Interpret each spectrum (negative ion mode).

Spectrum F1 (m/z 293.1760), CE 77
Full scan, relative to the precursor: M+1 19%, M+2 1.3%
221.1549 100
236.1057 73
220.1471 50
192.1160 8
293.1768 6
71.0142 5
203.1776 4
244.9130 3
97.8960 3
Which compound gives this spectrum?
Not annotated. Observed at 5.3 min.

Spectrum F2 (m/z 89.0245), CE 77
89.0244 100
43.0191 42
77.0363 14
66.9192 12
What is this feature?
The ion is C3H5O3-. Observed at 5.3 min.
Annotated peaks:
43.0191 = C2H3O- loss of CH2O2
89.0244 = precursor

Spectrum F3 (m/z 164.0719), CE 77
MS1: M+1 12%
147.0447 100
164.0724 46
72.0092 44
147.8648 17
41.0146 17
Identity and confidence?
C9H10NO2-; most likely C9H11NO2 as [M-H]-. No structure assigned. Observed at 5.4 min.
Structure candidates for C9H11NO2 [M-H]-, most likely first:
Phenylalanine, NC(Cc1ccccc1)C(=O)O 0.41
none of these 0.59
Annotated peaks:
72.0092 = C2H2NO2- loss of C7H8
147.0447 = C9H7O2- loss of NH3
164.0724 = precursor

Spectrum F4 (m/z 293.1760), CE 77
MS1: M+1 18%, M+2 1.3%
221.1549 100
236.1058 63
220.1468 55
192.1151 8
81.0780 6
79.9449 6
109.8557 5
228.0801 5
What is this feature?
Precursor ion composition C17H25O4-; no structure assigned. Observed at 5.4 min.
Annotated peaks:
220.1468 = C14H20O2-•
221.1549 = C14H21O2- loss of C3H4O2
236.1058 = C13H16O4-•

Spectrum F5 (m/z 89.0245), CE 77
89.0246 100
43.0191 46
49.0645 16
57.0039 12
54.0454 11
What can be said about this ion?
The ion is C3H5O3-. Possibly formed in the source. Observed at 5.4 min.
Annotated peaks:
43.0191 = C2H3O- loss of CH2O2
89.0246 = precursor

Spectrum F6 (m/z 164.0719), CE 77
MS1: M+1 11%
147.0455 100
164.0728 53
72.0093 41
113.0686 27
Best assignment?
C9H10NO2-; most likely C9H11NO2 as [M-H]-. No structure assigned. Observed at 5.4 min.
Structure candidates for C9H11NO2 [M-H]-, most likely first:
Phenylalanine, NC(Cc1ccccc1)C(=O)O 0.30
none of these 0.70
Annotated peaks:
72.0093 = C2H2NO2- loss of C7H8
147.0455 = C9H7O2- loss of NH3
164.0728 = precursor

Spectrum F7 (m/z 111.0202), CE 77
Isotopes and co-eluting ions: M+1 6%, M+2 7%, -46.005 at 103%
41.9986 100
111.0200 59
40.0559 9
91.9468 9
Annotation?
The ion is C4H3N2O2-. Observed at 5.4 min.
Annotated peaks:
41.9986 = CNO- loss of C3H3NO
111.0200 = precursor

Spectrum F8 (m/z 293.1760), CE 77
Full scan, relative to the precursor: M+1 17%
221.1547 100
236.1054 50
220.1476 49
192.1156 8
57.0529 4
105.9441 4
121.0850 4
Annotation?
Level 4: C17H25O4-. Observed at 5.6 min.
Annotated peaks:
220.1476 = C14H20O2-•
221.1547 = C14H21O2- loss of C3H4O2
236.1054 = C13H16O4-•

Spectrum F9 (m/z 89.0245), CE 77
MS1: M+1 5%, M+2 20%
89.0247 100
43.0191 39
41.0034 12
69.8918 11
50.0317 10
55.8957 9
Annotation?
The ion is C3H5O3-. Possibly formed in the source. Observed at 5.6 min.
Annotated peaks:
41.0034 = C2HO- loss of CH4O2
43.0191 = C2H3O- loss of CH2O2
89.0247 = precursor

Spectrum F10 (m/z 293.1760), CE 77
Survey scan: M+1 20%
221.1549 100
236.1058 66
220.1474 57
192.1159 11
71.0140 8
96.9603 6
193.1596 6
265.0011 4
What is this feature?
Unassigned. Observed at 5.6 min.

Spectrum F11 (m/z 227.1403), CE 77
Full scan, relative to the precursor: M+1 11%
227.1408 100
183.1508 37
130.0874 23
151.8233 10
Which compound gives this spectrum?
C11H19N2O3-; most likely C11H20N2O3 as [M-H]-. No structure assigned. Likely class: Carboxylic acids and derivatives. Observed at 5.7 min.
Annotated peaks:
130.0874 = C6H12NO2- loss of C5H7NO
183.1508 = C10H19N2O- loss of CO2
227.1408 = precursor

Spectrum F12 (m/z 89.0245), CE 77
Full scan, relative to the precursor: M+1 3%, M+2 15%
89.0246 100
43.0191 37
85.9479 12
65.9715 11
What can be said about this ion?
The ion is C3H5O3-. Observed at 5.7 min.
Annotated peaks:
43.0191 = C2H3O- loss of CH2O2
89.0246 = precursor

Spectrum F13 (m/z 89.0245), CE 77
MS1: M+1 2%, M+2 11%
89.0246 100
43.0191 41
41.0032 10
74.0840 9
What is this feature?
The ion is C3H5O3-. Observed at 5.8 min.
Annotated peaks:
41.0032 = C2HO- loss of CH4O2
43.0191 = C2H3O- loss of CH2O2
89.0246 = precursor

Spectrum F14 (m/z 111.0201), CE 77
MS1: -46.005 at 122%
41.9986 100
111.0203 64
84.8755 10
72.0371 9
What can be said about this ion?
The ion is C4H3N2O2-. Observed at 6.0 min.
Annotated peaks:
41.9986 = CNO- loss of C3H3NO
111.0203 = precursor

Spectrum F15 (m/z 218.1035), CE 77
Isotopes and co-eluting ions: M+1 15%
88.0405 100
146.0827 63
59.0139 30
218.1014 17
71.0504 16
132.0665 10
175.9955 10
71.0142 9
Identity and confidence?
C9H17NO5, seen as [M-H]-. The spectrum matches pantothenic acid, CC(C)(CO)C(O)C(=O)NCCC(=O)O (MSI level 2). No standard was run, so an isomer is possible. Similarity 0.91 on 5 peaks. Observed at 6.0 min.
Annotated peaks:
59.0139 = C2H3O2- acetate or sugar cross-ring ion
71.0142 = C3H3O2-
71.0504 = C4H7O-
88.0405 = C3H6NO2-
146.0827 = C6H12NO3- loss of C3H4O2
218.1014 = precursor

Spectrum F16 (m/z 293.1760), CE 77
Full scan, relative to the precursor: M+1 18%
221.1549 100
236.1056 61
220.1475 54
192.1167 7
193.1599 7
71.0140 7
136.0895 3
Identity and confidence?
No confident match or formula. Observed at 6.0 min.

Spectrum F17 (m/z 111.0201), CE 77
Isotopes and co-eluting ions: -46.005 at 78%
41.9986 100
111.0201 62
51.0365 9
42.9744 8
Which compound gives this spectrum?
The ion is C4H3N2O2-. Observed at 6.0 min.
Annotated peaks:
41.9986 = CNO- loss of C3H3NO
111.0201 = precursor

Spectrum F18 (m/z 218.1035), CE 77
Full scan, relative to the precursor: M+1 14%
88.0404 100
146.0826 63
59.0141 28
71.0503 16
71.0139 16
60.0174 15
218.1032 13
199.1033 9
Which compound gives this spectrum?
[M-H]-, C9H17NO5, CC(C)(CO)C(O)C(=O)NCCC(=O)O, pantothenic acid [level 2]. (Organic oxygen compounds > Organooxygen compounds). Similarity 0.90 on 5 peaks. Observed at 6.0 min.
Annotated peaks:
59.0141 = C2H3O2- acetate or sugar cross-ring ion
71.0139 = C3H3O2-
71.0503 = C4H7O-
88.0404 = C3H6NO2-
146.0826 = C6H12NO3- loss of C3H4O2
218.1032 = precursor

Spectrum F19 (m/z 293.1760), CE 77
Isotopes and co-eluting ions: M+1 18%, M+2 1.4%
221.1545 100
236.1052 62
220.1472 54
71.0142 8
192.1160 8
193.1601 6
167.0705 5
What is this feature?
No annotation. Observed at 6.1 min.

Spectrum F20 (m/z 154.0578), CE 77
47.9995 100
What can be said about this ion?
No annotation. Observed at 6.1 min.

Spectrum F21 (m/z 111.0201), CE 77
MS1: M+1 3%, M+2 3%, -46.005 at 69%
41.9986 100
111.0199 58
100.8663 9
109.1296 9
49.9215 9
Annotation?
The ion is C4H3N2O2-. Observed at 6.1 min.
Annotated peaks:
41.9986 = CNO- loss of C3H3NO
111.0199 = precursor

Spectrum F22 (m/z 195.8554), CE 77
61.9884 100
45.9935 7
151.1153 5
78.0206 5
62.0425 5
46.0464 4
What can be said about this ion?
No annotation. Observed at 6.1 min.

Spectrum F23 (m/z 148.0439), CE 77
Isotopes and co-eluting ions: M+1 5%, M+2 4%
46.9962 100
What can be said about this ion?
Best structure, with high confidence: Methionine, CSCCC(N)C(=O)O (C5H11NO2S, [M-H]-). Observed at 6.2 min.
Structure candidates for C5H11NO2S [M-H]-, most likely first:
Methionine, CSCCC(N)C(=O)O 0.90
none of these 0.10
Annotated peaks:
46.9962 = CH3S-

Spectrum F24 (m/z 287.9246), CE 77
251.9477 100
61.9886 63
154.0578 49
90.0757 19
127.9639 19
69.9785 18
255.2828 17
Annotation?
Not annotated. Observed at 6.2 min.

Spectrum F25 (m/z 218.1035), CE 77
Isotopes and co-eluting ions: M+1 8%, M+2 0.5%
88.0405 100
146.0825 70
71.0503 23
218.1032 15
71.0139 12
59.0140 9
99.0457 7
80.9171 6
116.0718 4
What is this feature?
Level 2: pantothenic acid | C9H17NO5 | [M-H]- | CC(C)(CO)C(O)C(=O)NCCC(=O)O. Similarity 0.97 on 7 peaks. Observed at 6.2 min.
Annotated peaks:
59.0140 = C2H3O2- acetate or sugar cross-ring ion
71.0139 = C3H3O2-
71.0503 = C4H7O-
88.0405 = C3H6NO2-
99.0457 = C5H7O2-
116.0718 = C5H10NO2-
146.0825 = C6H12NO3- loss of C3H4O2
218.1032 = precursor

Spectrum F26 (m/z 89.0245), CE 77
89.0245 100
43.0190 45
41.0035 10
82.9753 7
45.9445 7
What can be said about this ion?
The ion is C3H5O3-. Observed at 6.2 min.
Annotated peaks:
41.0035 = C2HO- loss of CH4O2
43.0190 = C2H3O- loss of CH2O2
89.0245 = precursor

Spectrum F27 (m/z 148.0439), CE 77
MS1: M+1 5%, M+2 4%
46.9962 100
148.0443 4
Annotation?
Best structure, with high confidence: Methionine, CSCCC(N)C(=O)O (C5H11NO2S, [M-H]-). Likely class: Carboxylic acids and derivatives. Observed at 6.3 min.
Structure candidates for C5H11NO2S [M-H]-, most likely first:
Methionine, CSCCC(N)C(=O)O 0.90
none of these 0.10
Annotated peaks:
46.9962 = CH3S-
148.0443 = precursor

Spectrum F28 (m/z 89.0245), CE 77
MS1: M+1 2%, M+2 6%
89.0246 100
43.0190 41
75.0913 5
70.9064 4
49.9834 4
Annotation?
The ion is C3H5O3-. Observed at 6.4 min.
Annotated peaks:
43.0190 = C2H3O- loss of CH2O2
89.0246 = precursor

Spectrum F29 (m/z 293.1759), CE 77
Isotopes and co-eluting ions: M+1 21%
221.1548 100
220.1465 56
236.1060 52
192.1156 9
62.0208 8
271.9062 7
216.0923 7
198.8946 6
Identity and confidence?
Formula only (level 4): ion C17H25O4-; adduct uncertain. Observed at 6.4 min.
Annotated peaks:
220.1465 = C14H20O2-•
221.1548 = C14H21O2- loss of C3H4O2
236.1060 = C13H16O4-•

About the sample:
Sample origin: Escherichia coli
Acquired on: Thermo Orbitrap Exploris 240
Sample: treatment: untreated growth control; material: bacterial cell pellet; strain: clinical isolate; time: 0 h
Dataset: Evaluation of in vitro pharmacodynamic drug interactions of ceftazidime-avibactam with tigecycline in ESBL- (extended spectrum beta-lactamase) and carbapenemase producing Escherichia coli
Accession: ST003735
